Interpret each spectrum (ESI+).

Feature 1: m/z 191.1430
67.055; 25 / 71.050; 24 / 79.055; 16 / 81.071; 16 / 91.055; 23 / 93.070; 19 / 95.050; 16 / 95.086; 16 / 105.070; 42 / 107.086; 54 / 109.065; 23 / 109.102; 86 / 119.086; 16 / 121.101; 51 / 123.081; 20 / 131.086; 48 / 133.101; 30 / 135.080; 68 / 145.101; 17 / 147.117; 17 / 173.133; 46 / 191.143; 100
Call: The ion is C13H19O+. (p = 1.00). CE 27.5.
Structure candidates for C13H18O [M+H]+, most likely first: 4-(2,6,6-trimethylcyclohex-2-en-1-ylidene)but-3-en-2-one, CC(=O)C=C=C1C(C)=CCCC1(C)C 0.23; 4-(6,6-dimethyl-2-bicyclo[3.1.1]hept-2-enyl)but-3-en-2-one, CC(=O)C=CC1=CCC2CC1C2(C)C 0.08; not listed 0.69
Assigned peaks: 67.055 C5H7+; 71.050 C4H7O+; 79.055 C6H7+; 81.071 C6H9+; 91.055 C7H7+; 93.070 C7H9+; 95.050 C6H7O+; 95.086 C7H11+; 105.070 C8H9+; 107.086 C8H11+; 109.065 C7H9O+; 109.102 C8H13+; 119.086 C9H11+; 121.101 C9H13+; 123.081 C8H11O+; 131.086 C10H11+; 133.101 C10H13+; 135.080 C9H11O+; 145.101 C11H13+; 147.117 C11H15+; 173.133 C13H17+; 191.143 precursor

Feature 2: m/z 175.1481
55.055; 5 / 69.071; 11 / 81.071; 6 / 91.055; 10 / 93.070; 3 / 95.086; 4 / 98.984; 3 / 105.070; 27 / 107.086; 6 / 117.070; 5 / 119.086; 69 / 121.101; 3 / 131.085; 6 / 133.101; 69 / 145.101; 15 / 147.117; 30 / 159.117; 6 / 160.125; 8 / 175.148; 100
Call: The ion is C13H19+. (p = 1.00). CE 27.5.
Structure candidates for C13H20O [M+H-H2O]+, most likely first: 2,5,5-trimethyl-1,3,6,7-tetrahydronaphthalen-2-ol, CC1(O)CC=C2C(=CCCC2(C)C)C1 0.12; CC1=CC2=CC(O)CC(C)(C)C2CC1 (in silico) 0.03; not listed 0.85
Assigned peaks: 55.055 C4H7+; 69.071 C5H9+; 81.071 C6H9+; 91.055 C7H7+; 93.070 C7H9+; 95.086 C7H11+; 105.070 C8H9+; 107.086 C8H11+; 117.070 C9H9+; 119.086 C9H11+; 121.101 C9H13+; 131.085 C10H11+; 133.101 C10H13+; 145.101 C11H13+; 147.117 C11H15+; 159.117 C12H15+; 160.125 C12H16+•; 175.148 precursor

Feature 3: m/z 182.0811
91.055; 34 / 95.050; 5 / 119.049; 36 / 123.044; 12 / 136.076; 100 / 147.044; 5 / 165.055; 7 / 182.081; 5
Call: Tyrosine, C9H11NO3, [M+H]+, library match (level 2). SMILES NC(Cc1ccc(O)cc1)C(=O)O Ambiguous: 3-Hydroxyphenylalanine (NC(Cc1cccc(O)c1)C(=O)O) fits too. Class: Organic acids and derivatives / Carboxylic acids and derivatives. CE 27.5.
Assigned peaks: 91.055 C7H7+; 95.050 C6H7O+; 119.049 C8H7O+; 123.044 C7H7O2+; 136.076 C8H10NO+; 147.044 C9H7O2+; 165.055 C9H9O3+; 182.081 precursor

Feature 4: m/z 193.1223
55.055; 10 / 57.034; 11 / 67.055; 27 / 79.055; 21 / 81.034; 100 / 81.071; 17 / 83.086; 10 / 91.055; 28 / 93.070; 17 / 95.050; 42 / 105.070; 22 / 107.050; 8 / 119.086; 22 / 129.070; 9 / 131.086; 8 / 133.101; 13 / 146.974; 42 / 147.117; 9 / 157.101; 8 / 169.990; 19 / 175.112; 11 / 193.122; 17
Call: The ion is C12H17O2+. (p = 1.00). CE 27.5.
Assigned peaks: 55.055 C4H7+; 57.034 C3H5O+; 67.055 C5H7+; 79.055 C6H7+; 81.034 C5H5O+; 81.071 C6H9+; 83.086 C6H11+; 91.055 C7H7+; 93.070 C7H9+; 95.050 C6H7O+; 105.070 C8H9+; 107.050 C7H7O+; 119.086 C9H11+; 129.070 C10H9+; 131.086 C10H11+; 133.101 C10H13+; 147.117 C11H15+; 157.101 C12H13+; 175.112 C12H15O+; 193.122 precursor

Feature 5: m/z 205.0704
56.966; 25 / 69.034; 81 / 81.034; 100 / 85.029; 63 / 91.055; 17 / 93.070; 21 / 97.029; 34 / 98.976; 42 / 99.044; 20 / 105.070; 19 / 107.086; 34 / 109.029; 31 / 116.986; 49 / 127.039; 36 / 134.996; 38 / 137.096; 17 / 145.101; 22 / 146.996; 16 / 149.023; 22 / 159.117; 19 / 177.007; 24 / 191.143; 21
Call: The ion is C8H13O6+. (p = 0.99). CE 27.5.
Assigned peaks: 69.034 C4H5O+; 81.034 C5H5O+; 85.029 C4H5O2+; 91.055 C7H7+; 93.070 C7H9+; 97.029 C5H5O2+; 99.044 C5H7O2+; 109.029 C6H5O2+; 127.039 C6H7O3+

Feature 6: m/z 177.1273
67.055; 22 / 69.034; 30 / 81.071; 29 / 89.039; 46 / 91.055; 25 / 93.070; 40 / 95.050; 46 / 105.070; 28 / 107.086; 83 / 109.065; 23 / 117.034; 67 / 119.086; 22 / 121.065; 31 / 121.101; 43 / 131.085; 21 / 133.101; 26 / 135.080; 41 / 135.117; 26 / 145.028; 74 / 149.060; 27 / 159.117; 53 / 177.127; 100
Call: The ion is C12H17O+. (p = 1.00). CE 27.5.
Assigned peaks: 67.055 C5H7+; 69.034 C4H5O+; 81.071 C6H9+; 89.039 C7H5+; 91.055 C7H7+; 93.070 C7H9+; 95.050 C6H7O+; 105.070 C8H9+; 107.086 C8H11+; 109.065 C7H9O+; 119.086 C9H11+; 121.065 C8H9O+; 121.101 C9H13+; 131.085 C10H11+; 133.101 C10H13+; 135.080 C9H11O+; 135.117 C10H15+; 159.117 C12H15+; 177.127 precursor

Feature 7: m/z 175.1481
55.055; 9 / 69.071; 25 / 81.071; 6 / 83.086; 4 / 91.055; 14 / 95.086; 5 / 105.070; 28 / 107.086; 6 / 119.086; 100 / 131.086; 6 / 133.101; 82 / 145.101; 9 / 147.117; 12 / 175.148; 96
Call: The ion is C13H19+. (p = 1.00). CE 27.5.
Structure candidates for C13H20O [M+H-H2O]+, most likely first: 2,5,5-trimethyl-1,3,6,7-tetrahydronaphthalen-2-ol, CC1(O)CC=C2C(=CCCC2(C)C)C1 0.12; CC1=CC2=CC(O)CC(C)(C)C2CC1 (in silico) 0.03; not listed 0.85
Assigned peaks: 55.055 C4H7+; 69.071 C5H9+; 81.071 C6H9+; 83.086 C6H11+; 91.055 C7H7+; 95.086 C7H11+; 105.070 C8H9+; 107.086 C8H11+; 119.086 C9H11+; 131.086 C10H11+; 133.101 C10H13+; 145.101 C11H13+; 147.117 C11H15+; 175.148 precursor

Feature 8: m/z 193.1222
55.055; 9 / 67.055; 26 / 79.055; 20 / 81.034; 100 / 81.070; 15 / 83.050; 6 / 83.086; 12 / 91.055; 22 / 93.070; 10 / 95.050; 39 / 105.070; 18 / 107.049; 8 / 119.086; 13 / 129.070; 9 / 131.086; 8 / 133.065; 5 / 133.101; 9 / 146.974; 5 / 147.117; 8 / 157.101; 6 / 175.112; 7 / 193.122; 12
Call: The ion is C12H17O2+. (p = 1.00). CE 27.5.
Assigned peaks: 55.055 C4H7+; 67.055 C5H7+; 79.055 C6H7+; 81.034 C5H5O+; 81.070 C6H9+; 83.050 C5H7O+; 83.086 C6H11+; 91.055 C7H7+; 93.070 C7H9+; 95.050 C6H7O+; 105.070 C8H9+; 107.049 C7H7O+; 119.086 C9H11+; 129.070 C10H9+; 131.086 C10H11+; 133.065 C9H9O+; 133.101 C10H13+; 147.117 C11H15+; 157.101 C12H13+; 175.112 C12H15O+; 193.122 precursor

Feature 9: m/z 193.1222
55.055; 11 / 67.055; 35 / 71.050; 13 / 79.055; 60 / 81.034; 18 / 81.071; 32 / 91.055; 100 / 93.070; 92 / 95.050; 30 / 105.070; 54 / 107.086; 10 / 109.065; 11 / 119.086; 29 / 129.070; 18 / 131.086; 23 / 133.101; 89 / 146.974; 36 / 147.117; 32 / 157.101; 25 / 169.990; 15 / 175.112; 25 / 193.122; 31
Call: The ion is C12H17O2+. (p = 1.00). CE 27.5.
Assigned peaks: 55.055 C4H7+; 67.055 C5H7+; 71.050 C4H7O+; 79.055 C6H7+; 81.034 C5H5O+; 81.071 C6H9+; 91.055 C7H7+; 93.070 C7H9+; 95.050 C6H7O+; 105.070 C8H9+; 107.086 C8H11+; 109.065 C7H9O+; 119.086 C9H11+; 129.070 C10H9+; 131.086 C10H11+; 133.101 C10H13+; 147.117 C11H15+; 157.101 C12H13+; 175.112 C12H15O+; 193.122 precursor

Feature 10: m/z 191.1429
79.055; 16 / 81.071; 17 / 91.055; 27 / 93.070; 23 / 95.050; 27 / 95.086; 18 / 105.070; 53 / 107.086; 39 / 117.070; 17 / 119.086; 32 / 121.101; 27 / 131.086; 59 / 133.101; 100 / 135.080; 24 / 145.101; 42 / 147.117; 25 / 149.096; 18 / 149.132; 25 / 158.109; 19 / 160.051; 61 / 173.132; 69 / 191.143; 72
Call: The ion is C13H19O+. (p = 1.00). CE 27.5.
Assigned peaks: 79.055 C6H7+; 81.071 C6H9+; 91.055 C7H7+; 93.070 C7H9+; 95.050 C6H7O+; 95.086 C7H11+; 105.070 C8H9+; 107.086 C8H11+; 117.070 C9H9+; 119.086 C9H11+; 121.101 C9H13+; 131.086 C10H11+; 133.101 C10H13+; 135.080 C9H11O+; 145.101 C11H13+; 147.117 C11H15+; 149.096 C10H13O+; 149.132 C11H17+; 158.109 C12H14+•; 173.132 C13H17+; 191.143 precursor

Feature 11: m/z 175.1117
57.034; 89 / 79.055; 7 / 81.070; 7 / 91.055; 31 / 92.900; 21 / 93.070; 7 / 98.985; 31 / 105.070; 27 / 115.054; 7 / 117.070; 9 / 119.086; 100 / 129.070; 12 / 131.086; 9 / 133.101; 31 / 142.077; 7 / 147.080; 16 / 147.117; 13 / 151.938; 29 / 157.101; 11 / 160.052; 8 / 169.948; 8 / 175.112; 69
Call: The ion is C12H15O+. (p = 1.00). CE 27.5.
Assigned peaks: 57.034 C3H5O+; 79.055 C6H7+; 81.070 C6H9+; 91.055 C7H7+; 93.070 C7H9+; 105.070 C8H9+; 115.054 C9H7+; 117.070 C9H9+; 119.086 C9H11+; 129.070 C10H9+; 131.086 C10H11+; 133.101 C10H13+; 147.080 C10H11O+; 147.117 C11H15+; 157.101 C12H13+; 175.112 precursor

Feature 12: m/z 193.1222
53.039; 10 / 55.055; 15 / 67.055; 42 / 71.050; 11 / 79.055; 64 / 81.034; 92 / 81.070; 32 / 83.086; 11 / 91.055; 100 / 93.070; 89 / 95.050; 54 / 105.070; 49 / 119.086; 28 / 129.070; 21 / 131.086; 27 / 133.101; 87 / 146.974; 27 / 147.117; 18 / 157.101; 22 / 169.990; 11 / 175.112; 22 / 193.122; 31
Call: The ion is C12H17O2+. (p = 1.00). CE 27.5.
Assigned peaks: 53.039 C4H5+; 55.055 C4H7+; 67.055 C5H7+; 71.050 C4H7O+; 79.055 C6H7+; 81.034 C5H5O+; 81.070 C6H9+; 83.086 C6H11+; 91.055 C7H7+; 93.070 C7H9+; 95.050 C6H7O+; 105.070 C8H9+; 119.086 C9H11+; 129.070 C10H9+; 131.086 C10H11+; 133.101 C10H13+; 147.117 C11H15+; 157.101 C12H13+; 175.112 C12H15O+; 193.122 precursor

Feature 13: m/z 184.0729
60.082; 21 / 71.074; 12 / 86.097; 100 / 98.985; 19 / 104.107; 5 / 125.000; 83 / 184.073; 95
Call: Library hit: Phosphocholine; C5H15NO4P; [M]+; O=P(O)(O)OCC[N+](C)(C)C. Belongs to Organic nitrogen compounds > Organonitrogen compounds. CE 27.5.
Assigned peaks: 60.082 C3H10N+ protonated trimethylamine; 86.097 C5H12N+; 98.985 H4O4P+; 104.107 C5H14NO+ choline; 125.000 C2H6O4P+; 184.073 precursor

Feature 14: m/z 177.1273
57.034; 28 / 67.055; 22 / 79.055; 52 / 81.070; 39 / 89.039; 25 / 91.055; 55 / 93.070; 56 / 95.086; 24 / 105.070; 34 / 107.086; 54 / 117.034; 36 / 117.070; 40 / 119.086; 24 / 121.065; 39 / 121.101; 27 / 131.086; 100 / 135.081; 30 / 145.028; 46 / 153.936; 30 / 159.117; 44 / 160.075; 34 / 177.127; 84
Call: The ion is C12H17O+. (p = 1.00). CE 27.5.
Assigned peaks: 57.034 C3H5O+; 67.055 C5H7+; 79.055 C6H7+; 81.070 C6H9+; 89.039 C7H5+; 91.055 C7H7+; 93.070 C7H9+; 95.086 C7H11+; 105.070 C8H9+; 107.086 C8H11+; 117.070 C9H9+; 119.086 C9H11+; 121.065 C8H9O+; 121.101 C9H13+; 131.086 C10H11+; 135.081 C9H11O+; 159.117 C12H15+; 177.127 precursor

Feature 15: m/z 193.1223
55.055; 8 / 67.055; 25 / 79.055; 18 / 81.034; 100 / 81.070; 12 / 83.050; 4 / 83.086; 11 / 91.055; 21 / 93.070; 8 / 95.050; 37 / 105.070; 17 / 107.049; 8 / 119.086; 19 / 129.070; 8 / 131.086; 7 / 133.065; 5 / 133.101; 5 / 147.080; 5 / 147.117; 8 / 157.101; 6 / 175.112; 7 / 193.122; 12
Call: The ion is C12H17O2+. (p = 1.00). CE 27.5.
Assigned peaks: 55.055 C4H7+; 67.055 C5H7+; 79.055 C6H7+; 81.034 C5H5O+; 81.070 C6H9+; 83.050 C5H7O+; 83.086 C6H11+; 91.055 C7H7+; 93.070 C7H9+; 95.050 C6H7O+; 105.070 C8H9+; 107.049 C7H7O+; 119.086 C9H11+; 129.070 C10H9+; 131.086 C10H11+; 133.065 C9H9O+; 133.101 C10H13+; 147.080 C10H11O+; 147.117 C11H15+; 157.101 C12H13+; 175.112 C12H15O+; 193.122 precursor

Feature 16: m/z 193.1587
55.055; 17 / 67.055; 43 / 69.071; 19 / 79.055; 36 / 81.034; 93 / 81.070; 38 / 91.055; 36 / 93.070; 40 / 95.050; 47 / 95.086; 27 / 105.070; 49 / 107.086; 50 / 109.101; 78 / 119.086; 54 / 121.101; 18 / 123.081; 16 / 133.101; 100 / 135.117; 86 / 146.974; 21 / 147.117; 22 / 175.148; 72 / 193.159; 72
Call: The ion is C13H21O+. (p = 1.00). CE 27.5.
Structure candidates for C13H20O [M+H]+, most likely first: Ionone, CC(=O)C=CC1C(C)=CCCC1(C)C 0.12; not listed 0.88
Assigned peaks: 55.055 C4H7+; 67.055 C5H7+; 69.071 C5H9+; 79.055 C6H7+; 81.034 C5H5O+; 81.070 C6H9+; 91.055 C7H7+; 93.070 C7H9+; 95.050 C6H7O+; 95.086 C7H11+; 105.070 C8H9+; 107.086 C8H11+; 109.101 C8H13+; 119.086 C9H11+; 121.101 C9H13+; 123.081 C8H11O+; 133.101 C10H13+; 135.117 C10H15+; 147.117 C11H15+; 175.148 C13H19+; 193.159 precursor

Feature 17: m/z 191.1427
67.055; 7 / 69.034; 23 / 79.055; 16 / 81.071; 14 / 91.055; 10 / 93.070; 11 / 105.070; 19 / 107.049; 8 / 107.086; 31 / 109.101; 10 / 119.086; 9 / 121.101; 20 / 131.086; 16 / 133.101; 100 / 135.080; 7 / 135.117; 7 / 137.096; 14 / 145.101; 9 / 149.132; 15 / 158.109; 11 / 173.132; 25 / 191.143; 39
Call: The ion is C13H19O+. (p = 1.00). CE 27.5.
Assigned peaks: 67.055 C5H7+; 69.034 C4H5O+; 79.055 C6H7+; 81.071 C6H9+; 91.055 C7H7+; 93.070 C7H9+; 105.070 C8H9+; 107.049 C7H7O+; 107.086 C8H11+; 109.101 C8H13+; 119.086 C9H11+; 121.101 C9H13+; 131.086 C10H11+; 133.101 C10H13+; 135.080 C9H11O+; 135.117 C10H15+; 137.096 C9H13O+; 145.101 C11H13+; 149.132 C11H17+; 158.109 C12H14+•; 173.132 C13H17+; 191.143 precursor

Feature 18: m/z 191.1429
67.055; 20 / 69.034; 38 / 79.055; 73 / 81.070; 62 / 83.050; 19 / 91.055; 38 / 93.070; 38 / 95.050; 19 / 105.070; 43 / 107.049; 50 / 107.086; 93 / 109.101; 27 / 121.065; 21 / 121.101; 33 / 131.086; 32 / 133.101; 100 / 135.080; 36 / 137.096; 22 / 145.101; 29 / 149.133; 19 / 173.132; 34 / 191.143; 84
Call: The ion is C13H19O+. (p = 1.00). CE 27.5.
Assigned peaks: 67.055 C5H7+; 69.034 C4H5O+; 79.055 C6H7+; 81.070 C6H9+; 83.050 C5H7O+; 91.055 C7H7+; 93.070 C7H9+; 95.050 C6H7O+; 105.070 C8H9+; 107.049 C7H7O+; 107.086 C8H11+; 109.101 C8H13+; 121.065 C8H9O+; 121.101 C9H13+; 131.086 C10H11+; 133.101 C10H13+; 135.080 C9H11O+; 137.096 C9H13O+; 145.101 C11H13+; 149.133 C11H17+; 173.132 C13H17+; 191.143 precursor

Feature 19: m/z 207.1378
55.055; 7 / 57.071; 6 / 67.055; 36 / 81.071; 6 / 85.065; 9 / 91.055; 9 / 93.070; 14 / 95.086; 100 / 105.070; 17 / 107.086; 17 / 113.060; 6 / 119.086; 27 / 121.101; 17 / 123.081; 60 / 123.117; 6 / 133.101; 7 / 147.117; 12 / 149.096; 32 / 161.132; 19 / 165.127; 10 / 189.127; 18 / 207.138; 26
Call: The ion is C13H19O2+. (p = 1.00). CE 27.5.
Structure candidates for C13H18O2 [M+H]+, most likely first: 4-Oxo-b-ionone, CC(=O)C=CC1=C(C)C(=O)CCC1(C)C 0.08; 3,5,5-trimethyl-4-[(E)-3-oxobut-1-enyl]cyclohex-2-en-1-one, CC(=O)C=CC1C(C)=CC(=O)CC1(C)C 0.05; not listed 0.87
Assigned peaks: 55.055 C4H7+; 57.071 C4H9+; 67.055 C5H7+; 81.071 C6H9+; 85.065 C5H9O+; 91.055 C7H7+; 93.070 C7H9+; 95.086 C7H11+; 105.070 C8H9+; 107.086 C8H11+; 113.060 C6H9O2+; 119.086 C9H11+; 121.101 C9H13+; 123.081 C8H11O+; 123.117 C9H15+; 133.101 C10H13+; 147.117 C11H15+; 149.096 C10H13O+; 161.132 C12H17+; 165.127 C11H17O+; 189.127 C13H17O+; 207.138 precursor

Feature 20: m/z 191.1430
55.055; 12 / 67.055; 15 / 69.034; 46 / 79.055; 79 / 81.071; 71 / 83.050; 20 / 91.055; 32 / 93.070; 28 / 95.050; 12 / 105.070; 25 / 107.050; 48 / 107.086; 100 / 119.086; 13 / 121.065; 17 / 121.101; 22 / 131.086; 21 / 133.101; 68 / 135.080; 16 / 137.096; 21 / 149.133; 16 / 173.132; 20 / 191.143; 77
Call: The ion is C13H19O+. (p = 1.00). CE 27.5.
Assigned peaks: 55.055 C4H7+; 67.055 C5H7+; 69.034 C4H5O+; 79.055 C6H7+; 81.071 C6H9+; 83.050 C5H7O+; 91.055 C7H7+; 93.070 C7H9+; 95.050 C6H7O+; 105.070 C8H9+; 107.050 C7H7O+; 107.086 C8H11+; 119.086 C9H11+; 121.065 C8H9O+; 121.101 C9H13+; 131.086 C10H11+; 133.101 C10H13+; 135.080 C9H11O+; 137.096 C9H13O+; 149.133 C11H17+; 173.132 C13H17+; 191.143 precursor

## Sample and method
Species named by the depositors: Vachellia farnesiana
Acquired on: Q Exactive
Data set: Reference metabolome of Vachellia farnesiana, several tissues, redundant spectra removed
